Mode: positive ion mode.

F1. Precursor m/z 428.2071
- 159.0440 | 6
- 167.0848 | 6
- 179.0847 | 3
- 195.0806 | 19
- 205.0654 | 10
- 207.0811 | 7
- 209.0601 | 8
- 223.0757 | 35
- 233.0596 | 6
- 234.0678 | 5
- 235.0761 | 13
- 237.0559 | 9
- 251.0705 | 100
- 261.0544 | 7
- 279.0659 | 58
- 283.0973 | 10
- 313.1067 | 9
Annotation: Composition C24H30NO6+; not identified further. RT 12.0 min.
Peak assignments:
m/z 159.0440 C10H7O2+
m/z 167.0848 C13H11+
m/z 195.0806 C14H11O+
m/z 205.0654 C15H9O+
m/z 207.0811 C15H11O+
m/z 209.0601 C14H9O2+
m/z 223.0757 C15H11O2+
m/z 233.0596 C16H9O2+ loss of C8H21NO4
m/z 251.0705 C16H11O3+ loss of C8H19NO3
m/z 313.1067 C18H17O5+ loss of C6H13NO

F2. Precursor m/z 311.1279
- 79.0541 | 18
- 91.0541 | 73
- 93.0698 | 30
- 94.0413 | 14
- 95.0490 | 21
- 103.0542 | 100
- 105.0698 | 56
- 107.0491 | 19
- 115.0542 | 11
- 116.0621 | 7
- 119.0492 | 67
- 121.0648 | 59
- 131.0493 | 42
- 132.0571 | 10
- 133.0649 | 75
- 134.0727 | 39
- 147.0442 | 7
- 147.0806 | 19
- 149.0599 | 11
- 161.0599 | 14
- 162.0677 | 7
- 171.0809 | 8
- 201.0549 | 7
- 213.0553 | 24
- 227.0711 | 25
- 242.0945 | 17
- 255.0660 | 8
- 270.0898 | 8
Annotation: Ion C19H19O4+, likely [M+H]+ of C19H18O4; structure open. RT 12.0 min.
Peak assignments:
m/z 79.0541 C6H7+
m/z 91.0541 C7H7+
m/z 93.0698 C7H9+
m/z 94.0413 C6H6O+•
m/z 95.0490 C6H7O+
m/z 103.0542 C8H7+
m/z 105.0698 C8H9+
m/z 107.0491 C7H7O+
m/z 115.0542 C9H7+ loss of C10H12O4
m/z 119.0492 C8H7O+ loss of C11H12O3
m/z 121.0648 C8H9O+ loss of C11H10O3
m/z 131.0493 C9H7O+ loss of C10H12O3
m/z 132.0571 C9H8O+•
m/z 133.0649 C9H9O+ loss of C10H10O3
m/z 134.0727 C9H10O+•
m/z 147.0442 C9H7O2+ loss of C10H12O2
m/z 147.0806 C10H11O+ loss of C9H8O3
m/z 149.0599 C9H9O2+ loss of C10H10O2
m/z 161.0599 C10H9O2+ loss of C9H10O2
m/z 171.0809 C12H11O+ loss of C7H8O3
m/z 201.0549 C12H9O3+ loss of C7H10O
m/z 213.0553 C13H9O3+ loss of C6H10O

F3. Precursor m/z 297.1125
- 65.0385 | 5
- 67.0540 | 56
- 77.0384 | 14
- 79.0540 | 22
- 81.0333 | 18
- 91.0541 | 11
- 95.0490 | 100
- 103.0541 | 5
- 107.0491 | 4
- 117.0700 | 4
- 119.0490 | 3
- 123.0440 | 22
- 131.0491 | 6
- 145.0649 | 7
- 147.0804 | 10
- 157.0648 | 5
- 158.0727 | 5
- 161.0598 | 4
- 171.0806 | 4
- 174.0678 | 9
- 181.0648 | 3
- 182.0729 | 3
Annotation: Composition C18H17O4+; not identified further. RT 12.0 min.
Peak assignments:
m/z 65.0385 C5H5+
m/z 67.0540 C5H7+
m/z 77.0384 C6H5+
m/z 79.0540 C6H7+
m/z 81.0333 C5H5O+
m/z 91.0541 C7H7+
m/z 95.0490 C6H7O+
m/z 103.0541 C8H7+ loss of C10H10O4
m/z 107.0491 C7H7O+ loss of C11H10O3
m/z 123.0440 C7H7O2+ loss of C11H10O2
m/z 131.0491 C9H7O+ loss of C9H10O3
m/z 145.0649 C10H9O+ loss of C8H8O3
m/z 147.0804 C10H11O+ loss of C8H6O3
m/z 157.0648 C11H9O+ loss of C7H8O3
m/z 161.0598 C10H9O2+ loss of C8H8O2
m/z 171.0806 C12H11O+ loss of C6H6O3

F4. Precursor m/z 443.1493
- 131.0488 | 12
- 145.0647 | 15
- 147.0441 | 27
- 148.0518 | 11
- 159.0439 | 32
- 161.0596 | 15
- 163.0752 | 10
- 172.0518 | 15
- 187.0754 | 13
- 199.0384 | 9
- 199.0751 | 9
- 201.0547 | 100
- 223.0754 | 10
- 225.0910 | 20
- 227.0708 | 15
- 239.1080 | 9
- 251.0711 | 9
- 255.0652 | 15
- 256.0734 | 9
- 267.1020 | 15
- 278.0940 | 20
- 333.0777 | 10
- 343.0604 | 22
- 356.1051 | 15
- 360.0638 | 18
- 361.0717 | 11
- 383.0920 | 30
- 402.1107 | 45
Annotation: Best ion formula, uncertain: C27H23O6+. RT 12.0 min.
Peak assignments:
m/z 131.0488 C9H7O+
m/z 145.0647 C10H9O+
m/z 147.0441 C9H7O2+
m/z 148.0518 C9H8O2+•
m/z 159.0439 C10H7O2+
m/z 161.0596 C10H9O2+
m/z 163.0752 C10H11O2+
m/z 172.0518 C11H8O2+•
m/z 187.0754 C12H11O2+
m/z 199.0384 C12H7O3+
m/z 199.0751 C13H11O2+
m/z 201.0547 C12H9O3+
m/z 223.0754 C15H11O2+
m/z 225.0910 C15H13O2+
m/z 227.0708 C14H11O3+
m/z 255.0652 C15H11O4+ loss of C12H12O2
m/z 267.1020 C17H15O3+ loss of C10H8O3
m/z 278.0940 C18H14O3+•
m/z 343.0604 C21H11O5+ loss of C6H12O
m/z 356.1051 C23H16O4+•
m/z 383.0920 C24H15O5+ loss of C3H8O
m/z 402.1107 C24H18O6+•

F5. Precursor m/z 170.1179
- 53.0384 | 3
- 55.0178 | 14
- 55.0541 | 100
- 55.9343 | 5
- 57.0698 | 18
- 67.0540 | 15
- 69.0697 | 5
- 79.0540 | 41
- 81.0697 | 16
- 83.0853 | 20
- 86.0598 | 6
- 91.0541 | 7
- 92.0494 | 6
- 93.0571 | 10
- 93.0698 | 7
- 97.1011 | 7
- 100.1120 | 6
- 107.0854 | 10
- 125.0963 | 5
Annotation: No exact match. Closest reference: Azelaic acid, O=C(O)CCCCCCCC(=O)O ([M+H-H2O]+ 171.1016), shifted by -0.9840 (+HN -O). (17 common, 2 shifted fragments) That gives C9H16NO2+. Most simply O replaced by NH (such as acid to amide), position undetermined. The formula is firmer than the structure. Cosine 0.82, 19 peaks. RT 12.0 min.
Peak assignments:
m/z 53.0384 C4H5+ loss of C5H11NO2
m/z 55.0178 C3H3O+ loss of C6H13NO
m/z 55.0541 C4H7+ loss of C5H9NO2
m/z 67.0540 C5H7+ loss of C4H9NO2
m/z 69.0697 C5H9+ loss of C4H7NO2
m/z 79.0540 C6H7+ loss of C3H9NO2
m/z 81.0697 C6H9+ loss of C3H7NO2
m/z 83.0853 C6H11+ loss of C3H5NO2
m/z 86.0598 C4H8NO+ loss of C5H8O
m/z 91.0541 C7H7+ loss of C2H9NO2
m/z 93.0698 C7H9+ loss of C2H7NO2
m/z 97.1011 C7H13+ loss of C2H3NO2
m/z 100.1120 C6H14N+ loss of C3H2O2
m/z 107.0854 C8H11+ loss of CH5NO2
m/z 125.0963 C8H13O+ loss of CH3NO

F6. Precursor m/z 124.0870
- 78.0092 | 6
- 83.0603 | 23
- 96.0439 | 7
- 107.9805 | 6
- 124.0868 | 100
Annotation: Composition C6H10N3+; not identified further. RT 12.1 min.
Peak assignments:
m/z 83.0603 C4H7N2+ loss of C2H3N
m/z 124.0868 C6H10N3+ (precursor)

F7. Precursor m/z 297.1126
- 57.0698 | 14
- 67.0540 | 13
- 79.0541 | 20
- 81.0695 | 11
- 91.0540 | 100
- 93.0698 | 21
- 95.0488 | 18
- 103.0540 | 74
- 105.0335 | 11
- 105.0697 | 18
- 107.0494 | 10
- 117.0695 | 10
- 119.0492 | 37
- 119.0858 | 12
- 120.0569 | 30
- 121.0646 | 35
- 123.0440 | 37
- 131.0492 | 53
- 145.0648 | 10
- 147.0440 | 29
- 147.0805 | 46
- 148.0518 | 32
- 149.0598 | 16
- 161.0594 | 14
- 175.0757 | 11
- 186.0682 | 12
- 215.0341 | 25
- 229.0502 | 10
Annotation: Composition C18H17O4+; not identified further. RT 12.2 min.
Peak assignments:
m/z 57.0698 C4H9+
m/z 67.0540 C5H7+
m/z 79.0541 C6H7+
m/z 81.0695 C6H9+
m/z 91.0540 C7H7+
m/z 93.0698 C7H9+
m/z 95.0488 C6H7O+
m/z 103.0540 C8H7+ loss of C10H10O4
m/z 105.0335 C7H5O+ loss of C11H12O3
m/z 105.0697 C8H9+ loss of C10H8O4
m/z 107.0494 C7H7O+ loss of C11H10O3
m/z 117.0695 C9H9+ loss of C9H8O4
m/z 119.0492 C8H7O+ loss of C10H10O3
m/z 119.0858 C9H11+ loss of C9H6O4
m/z 120.0569 C8H8O+•
m/z 121.0646 C8H9O+ loss of C10H8O3
m/z 123.0440 C7H7O2+ loss of C11H10O2
m/z 131.0492 C9H7O+ loss of C9H10O3
m/z 145.0648 C10H9O+ loss of C8H8O3
m/z 147.0440 C9H7O2+ loss of C9H10O2
m/z 147.0805 C10H11O+ loss of C8H6O3
m/z 148.0518 C9H8O2+•
m/z 149.0598 C9H9O2+ loss of C9H8O2
m/z 161.0594 C10H9O2+ loss of C8H8O2
m/z 175.0757 C11H11O2+ loss of C7H6O2
m/z 186.0682 C12H10O2+•
m/z 215.0341 C12H7O4+ loss of C6H10
m/z 229.0502 C13H9O4+ loss of C5H8

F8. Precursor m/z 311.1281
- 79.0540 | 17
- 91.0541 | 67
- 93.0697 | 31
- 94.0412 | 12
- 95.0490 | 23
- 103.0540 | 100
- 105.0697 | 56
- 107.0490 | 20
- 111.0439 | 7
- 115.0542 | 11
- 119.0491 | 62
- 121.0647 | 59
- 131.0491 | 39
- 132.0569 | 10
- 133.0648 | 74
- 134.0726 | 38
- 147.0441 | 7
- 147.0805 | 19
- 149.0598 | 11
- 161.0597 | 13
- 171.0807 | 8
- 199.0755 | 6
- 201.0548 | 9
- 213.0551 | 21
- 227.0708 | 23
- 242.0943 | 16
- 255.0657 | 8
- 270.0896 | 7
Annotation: Composition C19H19O4+; not identified further. RT 12.2 min.
Peak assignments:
m/z 79.0540 C6H7+
m/z 91.0541 C7H7+
m/z 93.0697 C7H9+
m/z 94.0412 C6H6O+•
m/z 95.0490 C6H7O+
m/z 103.0540 C8H7+
m/z 105.0697 C8H9+
m/z 107.0490 C7H7O+
m/z 111.0439 C6H7O2+
m/z 115.0542 C9H7+ loss of C10H12O4
m/z 119.0491 C8H7O+ loss of C11H12O3
m/z 121.0647 C8H9O+ loss of C11H10O3
m/z 131.0491 C9H7O+ loss of C10H12O3
m/z 132.0569 C9H8O+•
m/z 133.0648 C9H9O+ loss of C10H10O3
m/z 134.0726 C9H10O+•
m/z 147.0441 C9H7O2+ loss of C10H12O2
m/z 147.0805 C10H11O+ loss of C9H8O3
m/z 149.0598 C9H9O2+ loss of C10H10O2
m/z 161.0597 C10H9O2+ loss of C9H10O2
m/z 171.0807 C12H11O+ loss of C7H8O3
m/z 199.0755 C13H11O2+ loss of C6H8O2
m/z 201.0548 C12H9O3+ loss of C7H10O
m/z 213.0551 C13H9O3+ loss of C6H10O
m/z 227.0708 C14H11O3+ loss of C5H8O
m/z 242.0943 C15H14O3+•
m/z 255.0657 C15H11O4+ loss of C4H8

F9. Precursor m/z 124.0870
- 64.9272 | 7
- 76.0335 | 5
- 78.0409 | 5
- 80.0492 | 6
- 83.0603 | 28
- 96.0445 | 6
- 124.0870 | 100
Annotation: Composition C6H10N3+; not identified further. RT 12.3 min.
Peak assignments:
m/z 80.0492 C5H6N+ loss of CH4N2
m/z 83.0603 C4H7N2+ loss of C2H3N
m/z 124.0870 C6H10N3+ (precursor)

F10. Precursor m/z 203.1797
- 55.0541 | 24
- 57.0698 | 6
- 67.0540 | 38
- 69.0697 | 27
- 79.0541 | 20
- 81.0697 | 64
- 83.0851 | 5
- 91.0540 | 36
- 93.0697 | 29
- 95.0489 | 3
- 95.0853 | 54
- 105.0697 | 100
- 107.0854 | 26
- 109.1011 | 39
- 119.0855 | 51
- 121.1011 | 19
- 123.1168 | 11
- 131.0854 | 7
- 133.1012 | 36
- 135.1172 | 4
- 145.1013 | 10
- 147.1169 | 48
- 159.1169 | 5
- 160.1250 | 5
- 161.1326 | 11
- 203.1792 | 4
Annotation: Composition C15H23+; not identified further. RT 12.3 min.
Peak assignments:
m/z 55.0541 C4H7+ loss of C11H16
m/z 57.0698 C4H9+ loss of C11H14
m/z 67.0540 C5H7+ loss of C10H16
m/z 69.0697 C5H9+ loss of C10H14
m/z 79.0541 C6H7+ loss of C9H16
m/z 81.0697 C6H9+ loss of C9H14
m/z 83.0851 C6H11+ loss of C9H12
m/z 91.0540 C7H7+ loss of C8H16
m/z 93.0697 C7H9+ loss of C8H14
m/z 95.0853 C7H11+ loss of C8H12
m/z 105.0697 C8H9+ loss of C7H14
m/z 107.0854 C8H11+ loss of C7H12
m/z 109.1011 C8H13+ loss of C7H10
m/z 119.0855 C9H11+ loss of C6H12
m/z 121.1011 C9H13+ loss of C6H10
m/z 123.1168 C9H15+ loss of C6H8
m/z 131.0854 C10H11+ loss of C5H12
m/z 133.1012 C10H13+ loss of C5H10
m/z 145.1013 C11H13+ loss of C4H10
m/z 147.1169 C11H15+ loss of C4H8
m/z 159.1169 C12H15+ loss of C3H8
m/z 161.1326 C12H17+ loss of C3H6
m/z 203.1792 C15H23+ (precursor)

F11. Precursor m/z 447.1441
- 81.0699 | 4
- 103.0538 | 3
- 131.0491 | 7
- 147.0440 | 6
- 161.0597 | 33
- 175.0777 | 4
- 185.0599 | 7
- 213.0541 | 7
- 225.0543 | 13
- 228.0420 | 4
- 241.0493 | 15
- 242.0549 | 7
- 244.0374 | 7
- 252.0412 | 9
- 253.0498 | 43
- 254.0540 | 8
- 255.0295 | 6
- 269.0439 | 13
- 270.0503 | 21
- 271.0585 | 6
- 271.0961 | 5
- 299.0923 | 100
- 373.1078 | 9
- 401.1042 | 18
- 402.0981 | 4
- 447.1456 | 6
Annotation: Unassigned. RT 12.4 min.

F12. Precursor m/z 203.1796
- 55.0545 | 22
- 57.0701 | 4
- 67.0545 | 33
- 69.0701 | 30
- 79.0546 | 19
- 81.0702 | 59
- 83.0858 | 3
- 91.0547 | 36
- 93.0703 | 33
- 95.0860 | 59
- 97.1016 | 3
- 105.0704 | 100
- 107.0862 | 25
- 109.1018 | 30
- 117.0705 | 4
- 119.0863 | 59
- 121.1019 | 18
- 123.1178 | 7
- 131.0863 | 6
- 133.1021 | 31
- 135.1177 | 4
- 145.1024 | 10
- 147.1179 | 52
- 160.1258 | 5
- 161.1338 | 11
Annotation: Composition C15H23+; not identified further. RT 12.4 min.
Peak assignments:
m/z 55.0545 C4H7+ loss of C11H16
m/z 57.0701 C4H9+ loss of C11H14
m/z 67.0545 C5H7+ loss of C10H16
m/z 69.0701 C5H9+ loss of C10H14
m/z 79.0546 C6H7+ loss of C9H16
m/z 81.0702 C6H9+ loss of C9H14
m/z 91.0547 C7H7+ loss of C8H16
m/z 93.0703 C7H9+ loss of C8H14
m/z 95.0860 C7H11+ loss of C8H12
m/z 105.0704 C8H9+ loss of C7H14
m/z 107.0862 C8H11+ loss of C7H12
m/z 109.1018 C8H13+ loss of C7H10
m/z 119.0863 C9H11+ loss of C6H12
m/z 121.1019 C9H13+ loss of C6H10
m/z 131.0863 C10H11+ loss of C5H12

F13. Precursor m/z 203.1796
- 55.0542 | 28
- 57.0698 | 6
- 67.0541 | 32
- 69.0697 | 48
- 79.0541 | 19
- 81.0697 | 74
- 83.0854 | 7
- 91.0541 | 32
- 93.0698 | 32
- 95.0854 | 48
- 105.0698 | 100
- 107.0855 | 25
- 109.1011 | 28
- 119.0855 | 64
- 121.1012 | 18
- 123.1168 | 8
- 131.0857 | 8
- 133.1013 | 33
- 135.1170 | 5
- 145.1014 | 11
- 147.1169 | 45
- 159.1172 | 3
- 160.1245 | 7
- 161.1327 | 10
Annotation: Composition C15H23+; not identified further. RT 12.4 min.
Peak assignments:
m/z 55.0542 C4H7+ loss of C11H16
m/z 57.0698 C4H9+ loss of C11H14
m/z 67.0541 C5H7+ loss of C10H16
m/z 69.0697 C5H9+ loss of C10H14
m/z 79.0541 C6H7+ loss of C9H16
m/z 81.0697 C6H9+ loss of C9H14
m/z 83.0854 C6H11+ loss of C9H12
m/z 91.0541 C7H7+ loss of C8H16
m/z 93.0698 C7H9+ loss of C8H14
m/z 95.0854 C7H11+ loss of C8H12
m/z 105.0698 C8H9+ loss of C7H14
m/z 107.0855 C8H11+ loss of C7H12
m/z 109.1011 C8H13+ loss of C7H10
m/z 119.0855 C9H11+ loss of C6H12
m/z 121.1012 C9H13+ loss of C6H10
m/z 123.1168 C9H15+ loss of C6H8
m/z 131.0857 C10H11+ loss of C5H12
m/z 133.1013 C10H13+ loss of C5H10
m/z 135.1170 C10H15+ loss of C5H8
m/z 145.1014 C11H13+ loss of C4H10
m/z 147.1169 C11H15+ loss of C4H8
m/z 161.1327 C12H17+ loss of C3H6

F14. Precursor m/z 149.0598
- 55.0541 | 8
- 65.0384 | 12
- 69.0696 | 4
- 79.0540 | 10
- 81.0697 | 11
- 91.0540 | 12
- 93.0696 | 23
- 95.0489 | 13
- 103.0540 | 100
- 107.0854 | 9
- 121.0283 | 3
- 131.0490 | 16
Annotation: Ion C9H9O2+, likely [M+H]+ of C9H8O2; structure open. RT 12.5 min.
Peak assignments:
m/z 65.0384 C5H5+ loss of C4H4O2
m/z 79.0540 C6H7+ loss of C3H2O2
m/z 91.0540 C7H7+ loss of C2H2O2
m/z 93.0696 C7H9+ loss of C2O2
m/z 95.0489 C6H7O+ loss of C3H2O
m/z 103.0540 C8H7+ loss of CH2O2
m/z 131.0490 C9H7O+ loss of H2O

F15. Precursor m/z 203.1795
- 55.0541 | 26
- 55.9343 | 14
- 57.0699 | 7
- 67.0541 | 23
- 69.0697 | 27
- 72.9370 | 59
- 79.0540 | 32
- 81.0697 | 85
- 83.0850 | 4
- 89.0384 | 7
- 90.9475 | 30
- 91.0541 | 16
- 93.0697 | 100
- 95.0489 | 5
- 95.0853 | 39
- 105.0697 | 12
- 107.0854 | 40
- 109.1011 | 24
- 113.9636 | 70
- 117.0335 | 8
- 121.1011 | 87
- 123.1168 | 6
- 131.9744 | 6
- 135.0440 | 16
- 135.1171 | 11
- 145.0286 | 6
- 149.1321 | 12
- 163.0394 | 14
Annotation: Composition C15H23+; not identified further. RT 12.5 min.
Peak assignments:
m/z 55.0541 C4H7+ loss of C11H16
m/z 57.0699 C4H9+ loss of C11H14
m/z 67.0541 C5H7+ loss of C10H16
m/z 69.0697 C5H9+ loss of C10H14
m/z 79.0540 C6H7+ loss of C9H16
m/z 81.0697 C6H9+ loss of C9H14
m/z 83.0850 C6H11+ loss of C9H12
m/z 89.0384 C7H5+ loss of C8H18
m/z 91.0541 C7H7+ loss of C8H16
m/z 93.0697 C7H9+ loss of C8H14
m/z 95.0853 C7H11+ loss of C8H12
m/z 105.0697 C8H9+ loss of C7H14
m/z 107.0854 C8H11+ loss of C7H12
m/z 109.1011 C8H13+ loss of C7H10
m/z 121.1011 C9H13+ loss of C6H10
m/z 123.1168 C9H15+ loss of C6H8
m/z 135.1171 C10H15+ loss of C5H8
m/z 149.1321 C11H17+ loss of C4H6

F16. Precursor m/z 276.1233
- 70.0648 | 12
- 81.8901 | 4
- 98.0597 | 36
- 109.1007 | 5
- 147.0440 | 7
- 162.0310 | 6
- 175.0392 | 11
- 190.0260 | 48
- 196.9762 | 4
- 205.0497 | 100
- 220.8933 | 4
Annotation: Ion C15H18NO4+, likely [M+H]+ of C15H17NO4; structure open. RT 12.6 min.
Possible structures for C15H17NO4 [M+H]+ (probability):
COc1cc2c(cc1C=CC(=O)N1CCCC1)OCO2: 0.49
COc1cc(C=CC(=O)N2CCCC2)cc2c1OCO2: 0.05
not listed: 0.46
Peak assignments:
m/z 70.0648 C4H8N+
m/z 98.0597 C5H8NO+ loss of C10H10O3
m/z 109.1007 C8H13+ loss of C7H5NO4
m/z 147.0440 C9H7O2+ loss of C6H11NO2
m/z 175.0392 C10H7O3+ loss of C5H11NO
m/z 190.0260 C10H6O4+•
m/z 205.0497 C11H9O4+ loss of C4H9N

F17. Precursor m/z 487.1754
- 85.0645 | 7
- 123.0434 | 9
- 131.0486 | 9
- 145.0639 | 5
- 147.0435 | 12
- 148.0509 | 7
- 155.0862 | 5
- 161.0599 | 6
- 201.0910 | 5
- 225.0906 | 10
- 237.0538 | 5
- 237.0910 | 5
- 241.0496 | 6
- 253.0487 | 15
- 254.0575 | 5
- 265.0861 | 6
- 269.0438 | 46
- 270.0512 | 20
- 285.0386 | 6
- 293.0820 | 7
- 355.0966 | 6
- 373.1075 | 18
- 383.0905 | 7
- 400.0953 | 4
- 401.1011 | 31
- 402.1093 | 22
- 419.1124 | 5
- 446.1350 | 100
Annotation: Precursor ion composition C29H27O7+; no structure assigned. RT 12.6 min.
Peak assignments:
m/z 85.0645 C5H9O+
m/z 123.0434 C7H7O2+
m/z 131.0486 C9H7O+
m/z 145.0639 C10H9O+
m/z 147.0435 C9H7O2+
m/z 155.0862 C12H11+
m/z 161.0599 C10H9O2+
m/z 201.0910 C13H13O2+
m/z 225.0906 C15H13O2+
m/z 237.0538 C15H9O3+
m/z 237.0910 C16H13O2+
m/z 241.0496 C14H9O4+
m/z 253.0487 C15H9O4+
m/z 265.0861 C17H13O3+
m/z 269.0438 C15H9O5+
m/z 270.0512 C15H10O5+•
m/z 285.0386 C15H9O6+
m/z 355.0966 C23H15O4+ loss of C6H12O3
m/z 373.1075 C23H17O5+ loss of C6H10O2
m/z 383.0905 C24H15O5+ loss of C5H12O2
m/z 401.1011 C24H17O6+ loss of C5H10O
m/z 402.1093 C24H18O6+•
m/z 419.1124 C24H19O7+ loss of C5H8
m/z 446.1350 C26H22O7+•

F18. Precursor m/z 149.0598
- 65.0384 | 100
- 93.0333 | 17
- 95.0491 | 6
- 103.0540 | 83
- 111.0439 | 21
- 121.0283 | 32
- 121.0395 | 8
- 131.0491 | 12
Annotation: Composition C9H9O2+; not identified further. RT 12.6 min.
Peak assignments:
m/z 65.0384 C5H5+ loss of C4H4O2
m/z 93.0333 C6H5O+ loss of C3H4O
m/z 95.0491 C6H7O+ loss of C3H2O
m/z 103.0540 C8H7+ loss of CH2O2
m/z 111.0439 C6H7O2+ loss of C3H2
m/z 121.0283 C7H5O2+ loss of C2H4
m/z 131.0491 C9H7O+ loss of H2O

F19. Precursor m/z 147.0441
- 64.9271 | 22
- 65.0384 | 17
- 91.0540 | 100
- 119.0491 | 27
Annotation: Composition C9H7O2+; not identified further. RT 12.7 min.
Peak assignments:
m/z 65.0384 C5H5+ loss of C4H2O2
m/z 91.0540 C7H7+ loss of C2O2
m/z 119.0491 C8H7O+ loss of CO

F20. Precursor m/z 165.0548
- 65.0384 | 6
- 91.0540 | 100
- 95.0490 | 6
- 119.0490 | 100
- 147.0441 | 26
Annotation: Composition C9H9O3+; not identified further. RT 12.7 min.
Peak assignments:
m/z 65.0384 C5H5+ loss of C4H4O3
m/z 91.0540 C7H7+ loss of C2H2O3
m/z 95.0490 C6H7O+ loss of C3H2O2
m/z 119.0490 C8H7O+ loss of CH2O2
m/z 147.0441 C9H7O2+ loss of H2O

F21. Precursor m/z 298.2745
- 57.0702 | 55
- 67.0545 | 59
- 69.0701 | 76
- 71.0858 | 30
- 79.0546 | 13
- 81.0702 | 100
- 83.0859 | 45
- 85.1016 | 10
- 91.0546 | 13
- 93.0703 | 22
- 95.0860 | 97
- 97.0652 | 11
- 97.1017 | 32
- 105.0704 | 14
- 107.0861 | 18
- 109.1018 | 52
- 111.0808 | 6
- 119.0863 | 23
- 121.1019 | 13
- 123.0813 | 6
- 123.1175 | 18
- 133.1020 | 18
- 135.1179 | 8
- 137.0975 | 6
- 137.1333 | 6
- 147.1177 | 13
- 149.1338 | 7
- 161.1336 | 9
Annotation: Composition C18H36NO2+; not identified further. RT 12.7 min.
Peak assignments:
m/z 57.0702 C4H9+
m/z 67.0545 C5H7+
m/z 69.0701 C5H9+
m/z 71.0858 C5H11+
m/z 79.0546 C6H7+
m/z 81.0702 C6H9+
m/z 83.0859 C6H11+
m/z 85.1016 C6H13+
m/z 91.0546 C7H7+
m/z 93.0703 C7H9+
m/z 95.0860 C7H11+
m/z 97.0652 C6H9O+
m/z 97.1017 C7H13+
m/z 105.0704 C8H9+ loss of C10H27NO2
m/z 107.0861 C8H11+ loss of C10H25NO2
m/z 109.1018 C8H13+ loss of C10H23NO2
m/z 111.0808 C7H11O+ loss of C11H25NO
m/z 119.0863 C9H11+ loss of C9H25NO2
m/z 121.1019 C9H13+ loss of C9H23NO2
m/z 123.0813 C8H11O+ loss of C10H25NO
m/z 123.1175 C9H15+ loss of C9H21NO2
m/z 133.1020 C10H13+ loss of C8H23NO2
m/z 137.1333 C10H17+ loss of C8H19NO2

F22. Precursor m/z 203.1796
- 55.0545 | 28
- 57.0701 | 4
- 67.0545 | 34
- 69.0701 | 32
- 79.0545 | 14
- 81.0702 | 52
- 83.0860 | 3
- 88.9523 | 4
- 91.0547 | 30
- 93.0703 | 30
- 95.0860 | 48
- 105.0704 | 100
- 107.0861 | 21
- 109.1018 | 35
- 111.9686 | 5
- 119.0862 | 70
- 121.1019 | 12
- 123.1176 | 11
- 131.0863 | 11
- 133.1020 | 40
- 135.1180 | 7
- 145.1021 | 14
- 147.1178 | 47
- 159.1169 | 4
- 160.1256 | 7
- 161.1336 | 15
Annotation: Composition C15H23+; not identified further. RT 12.7 min.
Peak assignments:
m/z 55.0545 C4H7+ loss of C11H16
m/z 57.0701 C4H9+ loss of C11H14
m/z 67.0545 C5H7+ loss of C10H16
m/z 69.0701 C5H9+ loss of C10H14
m/z 79.0545 C6H7+ loss of C9H16
m/z 81.0702 C6H9+ loss of C9H14
m/z 91.0547 C7H7+ loss of C8H16
m/z 93.0703 C7H9+ loss of C8H14
m/z 95.0860 C7H11+ loss of C8H12
m/z 105.0704 C8H9+ loss of C7H14
m/z 107.0861 C8H11+ loss of C7H12
m/z 109.1018 C8H13+ loss of C7H10
m/z 119.0862 C9H11+ loss of C6H12
m/z 121.1019 C9H13+ loss of C6H10
m/z 123.1176 C9H15+ loss of C6H8
m/z 131.0863 C10H11+ loss of C5H12

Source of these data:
Source: Piper
MS platform: Orbitrap ID-X
Preparation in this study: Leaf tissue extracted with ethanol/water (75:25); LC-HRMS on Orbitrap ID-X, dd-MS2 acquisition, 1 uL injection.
Extract: ethanol/water 75:25
Material: leaf
Method: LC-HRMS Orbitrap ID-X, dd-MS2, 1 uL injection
Study: Piper Plants LC-HRMS Screening
